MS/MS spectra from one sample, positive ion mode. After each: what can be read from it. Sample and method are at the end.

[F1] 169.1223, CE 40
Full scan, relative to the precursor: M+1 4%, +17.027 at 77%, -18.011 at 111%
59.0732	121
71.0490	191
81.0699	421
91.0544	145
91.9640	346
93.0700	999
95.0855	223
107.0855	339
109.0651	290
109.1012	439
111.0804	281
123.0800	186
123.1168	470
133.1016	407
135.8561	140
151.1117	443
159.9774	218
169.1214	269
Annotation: Ion C10H17O2+, likely [M+H]+ of C10H16O2; structure open. Class: Lactones. Confidence 0.97. Retention time: 22.4 min.
Peaks: 71.0490 C4H7O+ (loss of C6H10O) | 81.0699 C6H9+ (loss of C4H8O2) | 91.0544 C7H7+ (loss of C3H10O2) | 93.0700 C7H9+ (loss of C3H8O2) | 95.0855 C7H11+ (loss of C3H6O2) | 107.0855 C8H11+ (loss of C2H6O2) | 109.0651 C7H9O+ (loss of C3H8O) | 109.1012 C8H13+ (loss of C2H4O2) | 111.0804 C7H11O+ (loss of C3H6O) | 123.0800 C8H11O+ (loss of C2H6O) | 123.1168 C9H15+ (loss of CH2O2) | 133.1016 C10H13+ (loss of 2 H2O) | 151.1117 C10H15O+ (loss of H2O) | 169.1214 precursor

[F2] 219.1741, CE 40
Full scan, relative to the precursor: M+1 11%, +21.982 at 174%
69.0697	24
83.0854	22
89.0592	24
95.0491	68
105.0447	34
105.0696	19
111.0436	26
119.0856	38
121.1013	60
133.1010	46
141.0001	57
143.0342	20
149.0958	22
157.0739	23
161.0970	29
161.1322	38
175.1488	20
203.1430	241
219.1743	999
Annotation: The ion is C15H23O+. Confidence 1.00. Retention time: 22.4 min.
Candidates for C15H24O2 [M+H-H2O]+, with the chance of each: 3,5-Di-tert-butyl-4-hydroxybenzyl alcohol, CC(C)(C)c1cc(CO)cc(C(C)(C)C)c1O (0.30) | something else (0.70)
Peaks: 69.0697 C5H9+ | 83.0854 C6H11+ | 95.0491 C6H7O+ | 105.0696 C8H9+ | 119.0856 C9H11+ | 121.1013 C9H13+ (loss of C6H10O) | 133.1010 C10H13+ (loss of C5H10O) | 149.0958 C10H13O+ (loss of C5H10) | 161.1322 C12H17+ (loss of C3H6O) | 175.1488 C13H19+ (loss of C2H4O) | 203.1430 C14H19O+ (loss of CH4) | 219.1743 precursor

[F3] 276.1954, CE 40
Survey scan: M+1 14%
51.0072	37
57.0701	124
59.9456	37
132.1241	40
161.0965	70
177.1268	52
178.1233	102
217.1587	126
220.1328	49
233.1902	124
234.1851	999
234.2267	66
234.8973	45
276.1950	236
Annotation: The ion is C17H26NO2+. Confidence 0.93. Retention time: 22.4 min.
Candidates for C17H25NO2 [M+H]+, with the chance of each: CC(C)(C)c1cc(C2CC(=O)N2)cc(C(C)(C)C)c1O (in silico) (0.10) | 3-(3,5-ditert-butyl-2-hydroxyphenyl)prop-2-enamide, CC(C)(C)c1cc(C=CC(N)=O)c(O)c(C(C)(C)C)c1 (0.03) | something else (0.87)
Peaks: 57.0701 C4H9+ | 161.0965 C11H13O+ | 177.1268 C12H17O+ (loss of C5H9NO) | 178.1233 C11H16NO+ (loss of C6H10O) | 217.1587 C15H21O+ (loss of C2H5NO) | 220.1328 C13H18NO2+ (loss of C4H8) | 233.1902 C16H25O+ (loss of HNCO) | 234.1851 C15H24NO+ (loss of C2H2O) | 276.1950 precursor

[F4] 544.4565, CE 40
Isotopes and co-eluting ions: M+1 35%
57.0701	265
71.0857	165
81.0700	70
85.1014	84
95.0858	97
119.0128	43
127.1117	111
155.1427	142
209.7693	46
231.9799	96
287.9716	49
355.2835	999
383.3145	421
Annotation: Ion C31H62NO6+, likely [M+NH4]+ of C31H58O6; structure open. Confidence 0.98. Retention time: 22.4 min.
Peaks: 57.0701 C4H9+ | 71.0857 C5H11+ | 81.0700 C6H9+ | 85.1014 C6H13+ | 95.0858 C7H11+ | 127.1117 C8H15O+ | 155.1427 C10H19O+ | 355.2835 C21H39O4+ | 383.3145 C23H43O4+

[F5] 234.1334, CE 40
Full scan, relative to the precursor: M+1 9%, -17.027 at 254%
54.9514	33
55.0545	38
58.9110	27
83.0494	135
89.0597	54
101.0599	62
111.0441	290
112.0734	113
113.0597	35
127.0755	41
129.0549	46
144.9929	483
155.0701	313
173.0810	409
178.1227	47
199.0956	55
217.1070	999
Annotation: The ion is C10H20NO5+. Confidence 1.00. Retention time: 22.4 min.
Peaks: 83.0494 C5H7O+ | 89.0597 C4H9O2+ | 101.0599 C5H9O2+ | 111.0441 C6H7O2+ | 127.0755 C7H11O2+ | 129.0549 C6H9O3+ | 155.0701 C8H11O3+ (loss of C2H9NO2) | 173.0810 C8H13O4+ (loss of C2H7NO) | 199.0956 C10H15O4+ (loss of H2O + NH3) | 217.1070 C10H17O5+ (loss of NH3)

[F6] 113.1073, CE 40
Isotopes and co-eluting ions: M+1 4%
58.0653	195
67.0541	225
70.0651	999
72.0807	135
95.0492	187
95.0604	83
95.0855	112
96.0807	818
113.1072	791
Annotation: The ion is C6H13N2+. Confidence 1.00. Retention time: 22.4 min.
Peaks: 58.0653 C3H8N+ (loss of C3H5N) | 67.0541 C5H7+ (loss of CH6N2) | 70.0651 C4H8N+ (loss of C2H5N) | 72.0807 C4H10N+ (loss of C2H3N) | 96.0807 C6H10N+ (loss of NH3) | 113.1072 precursor

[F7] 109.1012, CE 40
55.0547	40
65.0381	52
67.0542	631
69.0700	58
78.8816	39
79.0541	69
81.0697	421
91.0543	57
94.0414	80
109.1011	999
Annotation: The ion is C8H13+. Confidence 1.00. Retention time: 22.4 min.
Peaks: 55.0547 C4H7+ (loss of C4H6) | 65.0381 C5H5+ (loss of C3H8) | 67.0542 C5H7+ (loss of C3H6) | 69.0700 C5H9+ (loss of C3H4) | 79.0541 C6H7+ (loss of C2H6) | 81.0697 C6H9+ (loss of C2H4) | 109.1011 precursor

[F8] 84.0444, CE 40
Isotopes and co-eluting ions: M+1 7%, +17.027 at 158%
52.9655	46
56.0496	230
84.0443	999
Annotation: The ion is C4H6NO+. Possibly formed in the source. Confidence 0.96. Retention time: 22.4 min.
Peaks: 56.0496 C3H6N+ (loss of CO) | 84.0443 precursor

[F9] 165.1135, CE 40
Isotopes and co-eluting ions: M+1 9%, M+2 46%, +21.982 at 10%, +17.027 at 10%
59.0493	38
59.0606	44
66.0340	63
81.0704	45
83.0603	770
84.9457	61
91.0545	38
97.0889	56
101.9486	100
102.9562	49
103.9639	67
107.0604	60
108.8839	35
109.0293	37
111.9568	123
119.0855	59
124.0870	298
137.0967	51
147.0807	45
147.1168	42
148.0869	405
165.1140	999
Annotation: The ion is C8H13N4+. Confidence 1.00. Retention time: 22.4 min.
Peaks: 59.0606 C2H7N2+ | 66.0340 C4H4N+ (loss of C4H9N3) | 81.0704 C6H9+ (loss of C2H4N4) | 83.0603 C4H7N2+ (loss of C4H6N2) | 107.0604 C6H7N2+ (loss of C2H6N2) | 124.0870 C6H10N3+ (loss of C2H3N) | 148.0869 C8H10N3+ (loss of NH3) | 165.1140 precursor

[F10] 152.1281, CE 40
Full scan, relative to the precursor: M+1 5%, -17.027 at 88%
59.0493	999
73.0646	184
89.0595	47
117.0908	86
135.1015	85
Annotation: Ion C6H18NO3+, likely [M+NH4]+ of C6H14O3; structure open. Confidence 0.98. Retention time: 22.4 min.
Peaks: 59.0493 C3H7O+ (loss of C3H11NO2) | 73.0646 C4H9O+ (loss of C2H9NO2) | 89.0595 C4H9O2+ (loss of C2H9NO) | 117.0908 C6H13O2+ (loss of H2O + NH3) | 135.1015 C6H15O3+ (loss of NH3)

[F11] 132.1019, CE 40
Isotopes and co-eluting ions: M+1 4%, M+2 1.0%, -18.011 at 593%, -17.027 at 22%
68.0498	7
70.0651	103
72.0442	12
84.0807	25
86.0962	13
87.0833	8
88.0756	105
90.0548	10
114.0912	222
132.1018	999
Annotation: C6H13NO2, [M+H]+: 4-(2-Hydroxyethyl)morpholine or an isomer (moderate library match). OCCN1CCOCC1. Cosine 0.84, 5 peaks. Retention time: 22.4 min.
Peaks: 70.0651 C4H8N+ (loss of C2H6O2) | 84.0807 C5H10N+ (loss of CH4O2) | 86.0962 C5H12N+ (loss of CH2O2) | 88.0756 C4H10NO+ (loss of C2H4O) | 114.0912 C6H12NO+ (loss of H2O) | 132.1018 precursor

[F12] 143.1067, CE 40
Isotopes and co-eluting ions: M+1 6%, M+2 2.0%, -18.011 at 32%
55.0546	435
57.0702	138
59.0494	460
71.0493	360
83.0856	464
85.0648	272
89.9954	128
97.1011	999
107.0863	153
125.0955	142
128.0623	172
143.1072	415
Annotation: Ion C8H15O2+, likely [M+H]+ of C8H14O2; structure open. Confidence 0.75. Retention time: 22.4 min.
Peaks: 55.0546 C4H7+ (loss of C4H8O2) | 57.0702 C4H9+ (loss of C4H6O2) | 59.0494 C3H7O+ (loss of C5H8O) | 71.0493 C4H7O+ (loss of C4H8O) | 83.0856 C6H11+ (loss of C2H4O2) | 85.0648 C5H9O+ (loss of C3H6O) | 97.1011 C7H13+ (loss of CH2O2) | 107.0863 C8H11+ (loss of 2 H2O) | 125.0955 C8H13O+ (loss of H2O) | 143.1072 precursor

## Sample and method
Mass spectrometer: Thermo Q Exactive HF-X Orbitrap
Study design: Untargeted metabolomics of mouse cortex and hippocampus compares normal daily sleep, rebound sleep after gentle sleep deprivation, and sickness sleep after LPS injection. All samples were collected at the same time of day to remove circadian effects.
Run details: method: data-dependent MS/MS, positive mode; run type: pooled QC; chromatography: HILIC; SeQuant ZIC- pHILIC (150 x 2.1mm,5um); material: Brain
Project: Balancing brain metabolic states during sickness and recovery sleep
